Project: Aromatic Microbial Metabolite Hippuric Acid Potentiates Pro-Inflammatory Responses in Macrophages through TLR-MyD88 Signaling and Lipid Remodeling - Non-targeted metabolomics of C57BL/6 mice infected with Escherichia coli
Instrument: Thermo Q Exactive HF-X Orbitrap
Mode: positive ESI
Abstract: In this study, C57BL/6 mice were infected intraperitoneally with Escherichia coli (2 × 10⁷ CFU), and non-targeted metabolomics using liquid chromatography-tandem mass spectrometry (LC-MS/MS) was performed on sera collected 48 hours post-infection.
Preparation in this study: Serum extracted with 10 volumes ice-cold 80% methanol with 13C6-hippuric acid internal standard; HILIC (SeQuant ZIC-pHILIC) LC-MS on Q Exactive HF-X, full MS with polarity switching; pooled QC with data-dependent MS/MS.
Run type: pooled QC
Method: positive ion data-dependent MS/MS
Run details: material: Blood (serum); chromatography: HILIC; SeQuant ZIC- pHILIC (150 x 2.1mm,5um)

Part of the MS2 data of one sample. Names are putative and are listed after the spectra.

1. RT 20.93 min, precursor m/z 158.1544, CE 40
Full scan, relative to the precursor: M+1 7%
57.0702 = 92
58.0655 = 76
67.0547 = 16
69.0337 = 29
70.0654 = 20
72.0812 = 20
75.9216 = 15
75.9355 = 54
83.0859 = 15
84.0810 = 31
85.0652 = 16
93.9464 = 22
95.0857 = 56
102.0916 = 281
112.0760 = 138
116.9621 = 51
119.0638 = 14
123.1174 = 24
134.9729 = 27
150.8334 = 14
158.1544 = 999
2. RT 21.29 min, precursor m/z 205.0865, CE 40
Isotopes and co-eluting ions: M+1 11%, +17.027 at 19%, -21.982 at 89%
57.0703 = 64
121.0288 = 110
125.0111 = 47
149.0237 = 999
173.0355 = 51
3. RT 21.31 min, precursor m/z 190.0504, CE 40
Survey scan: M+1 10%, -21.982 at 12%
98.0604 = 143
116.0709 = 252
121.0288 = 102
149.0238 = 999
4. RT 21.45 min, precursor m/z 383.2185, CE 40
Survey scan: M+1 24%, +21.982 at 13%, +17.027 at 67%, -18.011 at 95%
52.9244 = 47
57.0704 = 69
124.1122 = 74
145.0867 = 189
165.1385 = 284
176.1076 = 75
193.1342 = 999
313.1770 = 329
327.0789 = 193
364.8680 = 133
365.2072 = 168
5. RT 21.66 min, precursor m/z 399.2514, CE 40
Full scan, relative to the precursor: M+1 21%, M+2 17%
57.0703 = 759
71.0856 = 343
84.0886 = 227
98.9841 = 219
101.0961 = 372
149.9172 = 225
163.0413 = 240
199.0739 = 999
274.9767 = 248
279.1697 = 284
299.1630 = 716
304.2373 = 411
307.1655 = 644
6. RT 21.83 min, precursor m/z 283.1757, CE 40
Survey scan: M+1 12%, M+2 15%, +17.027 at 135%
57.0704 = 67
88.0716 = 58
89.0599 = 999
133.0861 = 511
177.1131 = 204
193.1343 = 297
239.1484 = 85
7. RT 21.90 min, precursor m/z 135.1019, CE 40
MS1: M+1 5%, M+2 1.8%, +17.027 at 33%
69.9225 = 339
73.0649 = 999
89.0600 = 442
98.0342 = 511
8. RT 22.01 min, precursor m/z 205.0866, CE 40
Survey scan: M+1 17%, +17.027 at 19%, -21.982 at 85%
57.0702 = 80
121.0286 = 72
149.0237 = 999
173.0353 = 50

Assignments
1 (158.1544): The ion is C9H20NO+.
Annotated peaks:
158.1544 = C9H20NO+ (precursor)
123.1174 = C9H15+ (H2O + NH3 lost)
102.0916 = C5H12NO+ (C4H8 lost)
95.0857 = C7H11+ (C2H9NO lost)
85.0652 = C5H9O+ (C4H11N lost)
84.0810 = C5H10N+ (C4H10O lost)
83.0859 = C6H11+ (C3H9NO lost)
72.0812 = C4H10N+ (C5H10O lost)
70.0654 = C4H8N+ (C5H12O lost)
69.0337 = C4H5O+ (C5H15N lost)
67.0547 = C5H7+ (C4H13NO lost)
58.0655 = C3H8N+ (C6H12O lost)
57.0702 = C4H9+ (C5H11NO lost)
2 (205.0865): The ion is C12H13O3+.
Annotated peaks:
149.0237 = C8H5O3+ (C4H8 lost)
121.0288 = C7H5O2+ (C5H8O lost)
57.0703 = C4H9+ (C8H4O3 lost)
3 (190.0504): Best ion formula, uncertain: C10H8NO3+.
Annotated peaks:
149.0238 = C8H5O3+ (C2H3N lost)
121.0288 = C7H5O2+ (C3H3NO lost)
4 (383.2185): Ion C19H31N2O6+; neutral C19H30N2O6, RDBE 6; structure open.
Annotated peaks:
365.2072 = C19H29N2O5+ (H2O lost)
313.1770 = C15H25N2O5+ (C4H6O lost)
193.1342 = C11H17N2O+ (C8H14O5 lost)
176.1076 = C11H14NO+
165.1385 = C10H17N2+
145.0867 = C7H13O3+
124.1122 = C8H14N+
57.0704 = C4H9+
5 (399.2514): Tri(butoxyethyl)phosphate, CCCCOCCOP(=O)(OCCOCCCC)OCCOCCCC or a close isomer (C18H39O7P, [M+H]+). Class: Organic phosphoric acids and derivatives.
Annotated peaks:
299.1630 = C12H28O6P+ (C6H12O lost)
199.0739 = C6H16O5P+
101.0961 = C6H13O+
98.9841 = H4O4P+
71.0856 = C5H11+
57.0703 = C4H9+
Structure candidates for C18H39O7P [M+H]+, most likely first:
Tri(butoxyethyl)phosphate, CCCCOCCOP(=O)(OCCOCCCC)OCCOCCCC: 47%
tris[1-(2-methylpropoxy)ethyl] phosphate, CC(C)COC(C)OP(=O)(OC(C)OCC(C)C)OC(C)OCC(C)C: 4%
none of these: 49%
6 (283.1757): Hexaethylene glycol, OCCOCCOCCOCCOCCOCCO or a close isomer (C12H26O7, [M+H]+). Class: Organooxygen compounds.
Annotated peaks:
177.1131 = C8H17O4+ (C4H10O3 lost)
133.0861 = C6H13O3+ (C6H14O4 lost)
89.0599 = C4H9O2+ (C8H18O5 lost)
57.0704 = C4H9+
Structure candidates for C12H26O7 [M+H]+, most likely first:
Hexaethylene glycol, OCCOCCOCCOCCOCCOCCO: 46%
none of these: 54%
7 (135.1019): Ion C6H15O3+, likely [M+H]+ of C6H14O3; structure open.
Annotated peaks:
89.0600 = C4H9O2+ (C2H6O lost)
73.0649 = C4H9O+ (C2H6O2 lost)
Structure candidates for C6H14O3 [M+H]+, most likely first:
2-(2-Ethoxyethoxy)ethanol, CCOCCOCCO: 49%
none of these: 51%
8 (205.0866): The ion is C12H13O3+. Class: Benzene and substituted derivatives.
Annotated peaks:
149.0237 = C8H5O3+ (C4H8 lost)
121.0286 = C7H5O2+ (C5H8O lost)
57.0702 = C4H9+ (C8H4O3 lost)
